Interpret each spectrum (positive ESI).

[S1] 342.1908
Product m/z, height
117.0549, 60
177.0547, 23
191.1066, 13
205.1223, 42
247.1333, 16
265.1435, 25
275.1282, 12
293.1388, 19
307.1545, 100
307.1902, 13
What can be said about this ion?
Likely formula C17H24O6 ([M+NH4]+, ion C17H28NO6+). It comes off at 8.3 min.
Peak assignments: 117.0549 C5H9O3+ | 177.0547 C10H9O3+ | 191.1066 C12H15O2+ | 205.1223 C13H17O2+ | 247.1333 C15H19O3+ (loss of C2H9NO3) | 265.1435 C15H21O4+ (loss of C2H7NO2) | 275.1282 C16H19O4+ (loss of CH9NO2) | 293.1388 C16H21O5+ (loss of CH7NO) | 307.1545 C17H23O5+ (loss of H2O + NH3)

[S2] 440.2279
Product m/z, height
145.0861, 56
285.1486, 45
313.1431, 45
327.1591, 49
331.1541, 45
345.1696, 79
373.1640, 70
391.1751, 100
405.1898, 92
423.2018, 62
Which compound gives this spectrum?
Likely formula C22H30O8 ([M+NH4]+, ion C22H34NO8+). It comes off at 8.2 min.
Peak assignments: 145.0861 C7H13O3+ | 313.1431 C19H21O4+ | 327.1591 C20H23O4+ | 331.1541 C19H23O5+ | 345.1696 C20H25O5+ (loss of C2H9NO3) | 373.1640 C21H25O6+ (loss of CH9NO2) | 391.1751 C21H27O7+ (loss of CH7NO) | 423.2018 C22H31O8+ (loss of NH3)

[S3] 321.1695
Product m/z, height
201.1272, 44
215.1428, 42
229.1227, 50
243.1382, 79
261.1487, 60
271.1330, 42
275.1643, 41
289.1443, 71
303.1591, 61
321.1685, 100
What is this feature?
The ion is C18H25O5+. It comes off at 8.2 min.
Peak assignments: 201.1272 C14H17O+ | 215.1428 C15H19O+ | 229.1227 C15H17O2+ (loss of C3H8O3) | 243.1382 C16H19O2+ (loss of C2H6O3) | 261.1487 C16H21O3+ (loss of C2H4O2) | 271.1330 C17H19O3+ (loss of CH6O2) | 275.1643 C17H23O3+ (loss of CH2O2) | 289.1443 C17H21O4+ (loss of CH4O) | 303.1591 C18H23O4+ (loss of H2O) | 321.1685 C18H25O5+ (precursor)

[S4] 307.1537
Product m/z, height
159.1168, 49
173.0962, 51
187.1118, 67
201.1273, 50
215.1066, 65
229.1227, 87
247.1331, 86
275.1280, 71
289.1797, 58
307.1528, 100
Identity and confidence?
The ion is C17H23O5+. Co-elutes with S1, which gives this ion as a fragment: possibly formed in the source. It comes off at 8.3 min.
Peak assignments: 159.1168 C12H15+ | 173.0962 C12H13O+ | 187.1118 C13H15O+ | 201.1273 C14H17O+ | 215.1066 C14H15O2+ (loss of C3H8O3) | 229.1227 C15H17O2+ (loss of C2H6O3) | 247.1331 C15H19O3+ (loss of C2H4O2) | 275.1280 C16H19O4+ (loss of CH4O) | 307.1528 C17H23O5+ (precursor)

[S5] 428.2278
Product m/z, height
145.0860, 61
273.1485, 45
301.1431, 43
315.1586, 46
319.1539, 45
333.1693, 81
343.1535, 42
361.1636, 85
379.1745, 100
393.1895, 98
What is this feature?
Likely formula C21H30O8 ([M+NH4]+, ion C21H34NO8+). It comes off at 8.2 min.
Peak assignments: 145.0860 C7H13O3+ | 301.1431 C18H21O4+ | 315.1586 C19H23O4+ | 319.1539 C18H23O5+ | 333.1693 C19H25O5+ (loss of C2H9NO3) | 343.1535 C20H23O5+ (loss of CH11NO3) | 379.1745 C20H27O7+ (loss of CH7NO)

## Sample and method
Source given for the study: environmental samples
Acquired on: Q Exactive
Preparation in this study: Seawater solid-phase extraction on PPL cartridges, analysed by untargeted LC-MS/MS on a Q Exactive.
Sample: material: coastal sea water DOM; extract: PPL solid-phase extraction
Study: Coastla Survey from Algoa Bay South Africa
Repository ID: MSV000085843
